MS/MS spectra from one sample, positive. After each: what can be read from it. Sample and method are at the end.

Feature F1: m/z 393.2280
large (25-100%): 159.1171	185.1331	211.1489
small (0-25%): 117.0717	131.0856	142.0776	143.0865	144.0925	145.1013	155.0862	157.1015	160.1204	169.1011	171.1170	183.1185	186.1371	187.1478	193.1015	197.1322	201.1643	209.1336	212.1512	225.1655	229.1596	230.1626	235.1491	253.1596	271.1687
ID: C22H33O6+; most likely C22H32O6 as [M+H]+. No structure assigned. tR 4.1 min.
Peak assignments: m/z 229.1596 C16H21O+; m/z 225.1655 C17H21+; m/z 211.1489 C16H19+; m/z 209.1336 C16H17+; m/z 201.1643 C15H21+; m/z 197.1322 C15H17+; m/z 193.1015 C15H13+; m/z 187.1478 C14H19+; m/z 185.1331 C14H17+; m/z 171.1170 C13H15+; m/z 169.1011 C13H13+; m/z 159.1171 C12H15+; m/z 157.1015 C12H13+; m/z 155.0862 C12H11+; m/z 145.1013 C11H13+; m/z 143.0865 C11H11+; m/z 131.0856 C10H11+

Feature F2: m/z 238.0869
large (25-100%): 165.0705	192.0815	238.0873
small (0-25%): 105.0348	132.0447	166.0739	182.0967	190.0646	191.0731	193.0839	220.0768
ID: [M+H]+, C15H11NO2, O=c1[nH]c2ccccc2c(-c2ccccc2)c1O, Viridicatin [level 2]. Compound class: Quinolines and derivatives. tR 4.1 min.
Peak assignments: m/z 238.0873 C15H12NO2+ precursor; m/z 220.0768 C15H10NO+ (H2O lost); m/z 192.0815 C14H10N+ (CH2O2 lost); m/z 182.0967 C13H12N+ (C2O2 lost); m/z 165.0705 C13H9+ (C2H3NO2 lost); m/z 132.0447 C8H6NO+; m/z 105.0348 C7H5O+

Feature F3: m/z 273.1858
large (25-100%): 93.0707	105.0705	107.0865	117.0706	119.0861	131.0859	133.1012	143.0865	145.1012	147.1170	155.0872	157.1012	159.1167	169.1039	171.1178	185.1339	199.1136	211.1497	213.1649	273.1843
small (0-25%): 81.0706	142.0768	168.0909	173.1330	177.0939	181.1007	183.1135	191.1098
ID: Composition C18H25O2+; not identified further. tR 4.3 min.
Peak assignments: m/z 273.1843 C18H25O2+ precursor; m/z 213.1649 C16H21+ (C2H4O2 lost); m/z 211.1497 C16H19+ (C2H6O2 lost); m/z 185.1339 C14H17+ (C4H8O2 lost); m/z 173.1330 C13H17+; m/z 171.1178 C13H15+; m/z 159.1167 C12H15+; m/z 157.1012 C12H13+; m/z 147.1170 C11H15+; m/z 145.1012 C11H13+; m/z 143.0865 C11H11+; m/z 133.1012 C10H13+; m/z 131.0859 C10H11+; m/z 119.0861 C9H11+; m/z 117.0706 C9H9+; m/z 107.0865 C8H11+; m/z 105.0705 C8H9+; m/z 93.0707 C7H9+; m/z 81.0706 C6H9+

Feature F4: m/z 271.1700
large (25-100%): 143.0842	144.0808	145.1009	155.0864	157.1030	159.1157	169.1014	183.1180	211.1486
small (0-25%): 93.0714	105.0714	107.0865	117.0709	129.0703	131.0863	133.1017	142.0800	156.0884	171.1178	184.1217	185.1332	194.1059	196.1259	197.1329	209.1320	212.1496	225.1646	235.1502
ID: Composition C18H23O2+; not identified further. tR 4.4 min.
Peak assignments: m/z 225.1646 C17H21+ (CH2O2 lost); m/z 211.1486 C16H19+ (C2H4O2 lost); m/z 197.1329 C15H17+ (C3H6O2 lost); m/z 196.1259 C15H16+•; m/z 185.1332 C14H17+ (C4H6O2 lost); m/z 183.1180 C14H15+ (C4H8O2 lost); m/z 171.1178 C13H15+; m/z 169.1014 C13H13+; m/z 155.0864 C12H11+; m/z 145.1009 C11H13+; m/z 133.1017 C10H13+; m/z 131.0863 C10H11+; m/z 129.0703 C10H9+; m/z 117.0709 C9H9+; m/z 107.0865 C8H11+

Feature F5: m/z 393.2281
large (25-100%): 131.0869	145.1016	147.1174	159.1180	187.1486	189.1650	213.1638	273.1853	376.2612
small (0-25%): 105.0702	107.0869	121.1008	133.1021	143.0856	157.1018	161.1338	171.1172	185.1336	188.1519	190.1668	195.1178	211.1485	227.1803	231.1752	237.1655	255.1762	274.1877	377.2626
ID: C22H33O6+; most likely C22H32O6 as [M+H]+. No structure assigned. tR 4.4 min.
Ranked candidates for C22H32O6 [M+H]+: CC(=O)OC1CCC(OC(C)=O)C2(CC(=O)OC2C=C(C)CCC=C(C)C)C1 (0.44); CC(=O)OC1OC2OC(=O)CC1C2C1(C)CCC2=C(C(O)CCC2(C)C)C1C (0.08); CC(=O)OC=CC1C(CC(=O)O)CCC2C1CCC1(C)C(OC(C)=O)CCC21 (0.05); COC(=O)C1(C)CCC2C3C(CC4CC(OC(C)=O)CCC42C)OC(=O)CC31 (0.03); not listed (0.40)
Peak assignments: m/z 273.1853 C18H25O2+; m/z 255.1762 C18H23O+; m/z 231.1752 C16H23O+; m/z 227.1803 C17H23+; m/z 213.1638 C16H21+; m/z 211.1485 C16H19+; m/z 195.1178 C15H15+; m/z 189.1650 C14H21+; m/z 187.1486 C14H19+; m/z 185.1336 C14H17+; m/z 171.1172 C13H15+; m/z 161.1338 C12H17+; m/z 159.1180 C12H15+; m/z 157.1018 C12H13+; m/z 147.1174 C11H15+; m/z 145.1016 C11H13+; m/z 143.0856 C11H11+; m/z 133.1021 C10H13+; m/z 131.0869 C10H11+; m/z 121.1008 C9H13+; m/z 105.0702 C8H9+

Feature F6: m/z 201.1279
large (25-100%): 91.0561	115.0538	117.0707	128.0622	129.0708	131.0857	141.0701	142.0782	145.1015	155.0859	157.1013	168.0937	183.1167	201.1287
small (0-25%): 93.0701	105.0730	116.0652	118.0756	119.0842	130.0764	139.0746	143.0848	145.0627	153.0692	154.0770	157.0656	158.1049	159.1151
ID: Composition C14H17O+; not identified further. tR 4.5 min.
Peak assignments: m/z 201.1287 C14H17O+ precursor; m/z 183.1167 C14H15+ (H2O lost); m/z 168.0937 C13H12+•; m/z 157.1013 C12H13+ (C2H4O lost); m/z 157.0656 C11H9O+ (C3H8 lost); m/z 155.0859 C12H11+ (C2H6O lost); m/z 145.1015 C11H13+ (C3H4O lost); m/z 142.0782 C11H10+•; m/z 141.0701 C11H9+ (C3H8O lost); m/z 131.0857 C10H11+ (C4H6O lost); m/z 129.0708 C10H9+ (C4H8O lost); m/z 128.0622 C10H8+•; m/z 117.0707 C9H9+ (C5H8O lost); m/z 115.0538 C9H7+ (C5H10O lost); m/z 93.0701 C7H9+

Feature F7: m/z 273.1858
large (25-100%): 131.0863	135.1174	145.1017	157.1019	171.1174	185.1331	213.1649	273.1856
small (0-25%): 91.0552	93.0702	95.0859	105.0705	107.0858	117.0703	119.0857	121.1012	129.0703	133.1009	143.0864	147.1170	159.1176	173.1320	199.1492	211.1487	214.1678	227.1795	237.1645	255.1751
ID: Composition C18H25O2+; not identified further. tR 4.6 min.
Peak assignments: m/z 273.1856 C18H25O2+ precursor; m/z 255.1751 C18H23O+ (H2O lost); m/z 237.1645 C18H21+ (2 H2O lost); m/z 227.1795 C17H23+ (CH2O2 lost); m/z 213.1649 C16H21+ (C2H4O2 lost); m/z 211.1487 C16H19+ (C2H6O2 lost); m/z 199.1492 C15H19+ (C3H6O2 lost); m/z 185.1331 C14H17+ (C4H8O2 lost); m/z 171.1174 C13H15+; m/z 159.1176 C12H15+; m/z 157.1019 C12H13+; m/z 147.1170 C11H15+; m/z 145.1017 C11H13+; m/z 143.0864 C11H11+; m/z 135.1174 C10H15+; m/z 133.1009 C10H13+; m/z 131.0863 C10H11+; m/z 129.0703 C10H9+; m/z 121.1012 C9H13+; m/z 119.0857 C9H11+; m/z 117.0703 C9H9+; m/z 107.0858 C8H11+; m/z 105.0705 C8H9+; m/z 95.0859 C7H11+; m/z 93.0702 C7H9+; m/z 91.0552 C7H7+

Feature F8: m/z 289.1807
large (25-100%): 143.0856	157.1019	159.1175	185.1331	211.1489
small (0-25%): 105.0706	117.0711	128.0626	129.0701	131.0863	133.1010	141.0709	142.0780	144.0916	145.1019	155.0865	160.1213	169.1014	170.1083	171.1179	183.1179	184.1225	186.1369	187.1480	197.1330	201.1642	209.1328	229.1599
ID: Composition C18H25O3+; not identified further. tR 4.9 min.
Ranked candidates for C18H26O4 [M+H-H2O]+: Compactin diol lactone, CC1C=CC2=CCCC(O)C2C1CCC1CC(O)CC(=O)O1 (0.10); CC1C=C2C=CCC(CCC3CC(O)CC(=O)O3)C2C(O)C1 (0.07); not listed (0.83)
Peak assignments: m/z 229.1599 C16H21O+ (C2H4O2 lost); m/z 211.1489 C16H19+ (C2H6O3 lost); m/z 209.1328 C16H17+ (C2H8O3 lost); m/z 201.1642 C15H21+ (C3H4O3 lost); m/z 197.1330 C15H17+ (C3H8O3 lost); m/z 187.1480 C14H19+; m/z 185.1331 C14H17+; m/z 183.1179 C14H15+; m/z 171.1179 C13H15+; m/z 169.1014 C13H13+; m/z 159.1175 C12H15+; m/z 157.1019 C12H13+; m/z 155.0865 C12H11+; m/z 145.1019 C11H13+; m/z 143.0856 C11H11+; m/z 141.0709 C11H9+; m/z 133.1010 C10H13+; m/z 131.0863 C10H11+; m/z 129.0701 C10H9+; m/z 117.0711 C9H9+; m/z 105.0706 C8H9+

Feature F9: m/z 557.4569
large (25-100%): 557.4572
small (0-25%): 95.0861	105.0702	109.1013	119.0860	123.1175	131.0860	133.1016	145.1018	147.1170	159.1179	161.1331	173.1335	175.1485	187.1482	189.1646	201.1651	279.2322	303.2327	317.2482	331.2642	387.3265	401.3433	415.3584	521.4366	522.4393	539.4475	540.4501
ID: Best ion formula, uncertain: C36H61O4+. tR 5.0 min.
Peak assignments: m/z 557.4572 C36H61O4+ precursor; m/z 539.4475 C36H59O3+ (H2O lost); m/z 521.4366 C36H57O2+ (2 H2O lost); m/z 415.3584 C28H47O2+; m/z 401.3433 C27H45O2+; m/z 387.3265 C26H43O2+; m/z 331.2642 C22H35O2+; m/z 317.2482 C21H33O2+; m/z 303.2327 C20H31O2+; m/z 279.2322 C18H31O2+; m/z 201.1651 C15H21+; m/z 189.1646 C14H21+; m/z 187.1482 C14H19+; m/z 175.1485 C13H19+; m/z 173.1335 C13H17+; m/z 161.1331 C12H17+; m/z 159.1179 C12H15+; m/z 147.1170 C11H15+; m/z 145.1018 C11H13+; m/z 133.1016 C10H13+; m/z 131.0860 C10H11+; m/z 123.1175 C9H15+; m/z 119.0860 C9H11+; m/z 109.1013 C8H13+; m/z 105.0702 C8H9+; m/z 95.0861 C7H11+

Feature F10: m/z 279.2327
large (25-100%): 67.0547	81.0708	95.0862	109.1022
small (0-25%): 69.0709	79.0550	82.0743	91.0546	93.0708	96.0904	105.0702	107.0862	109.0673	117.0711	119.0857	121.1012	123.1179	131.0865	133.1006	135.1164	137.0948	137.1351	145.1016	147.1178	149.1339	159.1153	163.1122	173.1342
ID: Composition C18H31O2+; not identified further. Likely class: Fatty Acyls. tR 5.1 min.
Peak assignments: m/z 149.1339 C11H17+; m/z 147.1178 C11H15+; m/z 145.1016 C11H13+; m/z 135.1164 C10H15+; m/z 133.1006 C10H13+; m/z 131.0865 C10H11+; m/z 123.1179 C9H15+; m/z 121.1012 C9H13+; m/z 119.0857 C9H11+; m/z 117.0711 C9H9+; m/z 109.1022 C8H13+; m/z 107.0862 C8H11+; m/z 105.0702 C8H9+; m/z 95.0862 C7H11+; m/z 93.0708 C7H9+; m/z 91.0546 C7H7+; m/z 81.0708 C6H9+; m/z 79.0550 C6H7+; m/z 69.0709 C5H9+; m/z 67.0547 C5H7+

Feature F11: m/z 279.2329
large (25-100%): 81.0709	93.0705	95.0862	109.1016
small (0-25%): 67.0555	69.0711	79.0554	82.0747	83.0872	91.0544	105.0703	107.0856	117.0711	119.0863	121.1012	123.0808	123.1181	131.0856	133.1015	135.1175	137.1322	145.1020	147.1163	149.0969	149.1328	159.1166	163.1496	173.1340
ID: Composition C18H31O2+; not identified further. Likely class: Fatty Acyls. tR 5.1 min.
Peak assignments: m/z 163.1496 C12H19+; m/z 149.1328 C11H17+; m/z 149.0969 C10H13O+; m/z 145.1020 C11H13+; m/z 137.1322 C10H17+; m/z 135.1175 C10H15+; m/z 133.1015 C10H13+; m/z 131.0856 C10H11+; m/z 123.1181 C9H15+; m/z 123.0808 C8H11O+; m/z 121.1012 C9H13+; m/z 119.0863 C9H11+; m/z 117.0711 C9H9+; m/z 109.1016 C8H13+; m/z 107.0856 C8H11+; m/z 105.0703 C8H9+; m/z 95.0862 C7H11+; m/z 93.0705 C7H9+; m/z 91.0544 C7H7+; m/z 81.0709 C6H9+; m/z 79.0554 C6H7+; m/z 69.0711 C5H9+

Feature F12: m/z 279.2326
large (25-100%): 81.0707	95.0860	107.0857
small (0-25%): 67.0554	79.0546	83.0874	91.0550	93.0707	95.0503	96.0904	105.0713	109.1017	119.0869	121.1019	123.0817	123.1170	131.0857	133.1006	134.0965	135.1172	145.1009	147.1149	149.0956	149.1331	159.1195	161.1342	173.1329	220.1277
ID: Composition C18H31O2+; not identified further. Likely class: Fatty Acyls. tR 5.1 min.
Peak assignments: m/z 149.1331 C11H17+; m/z 149.0956 C10H13O+; m/z 145.1009 C11H13+; m/z 135.1172 C10H15+; m/z 131.0857 C10H11+; m/z 123.1170 C9H15+; m/z 123.0817 C8H11O+; m/z 121.1019 C9H13+; m/z 119.0869 C9H11+; m/z 109.1017 C8H13+; m/z 107.0857 C8H11+; m/z 95.0860 C7H11+; m/z 95.0503 C6H7O+; m/z 93.0707 C7H9+; m/z 91.0550 C7H7+; m/z 81.0707 C6H9+; m/z 79.0546 C6H7+; m/z 67.0554 C5H7+

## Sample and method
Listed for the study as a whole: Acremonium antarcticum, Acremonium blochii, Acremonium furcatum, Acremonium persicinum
Acquired on: impact HD
Preparation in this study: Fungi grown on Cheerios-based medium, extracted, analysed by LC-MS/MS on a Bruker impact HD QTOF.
Sample: medium: Cheerios-based medium; method: LC-MS/MS, Bruker impact HD
Title: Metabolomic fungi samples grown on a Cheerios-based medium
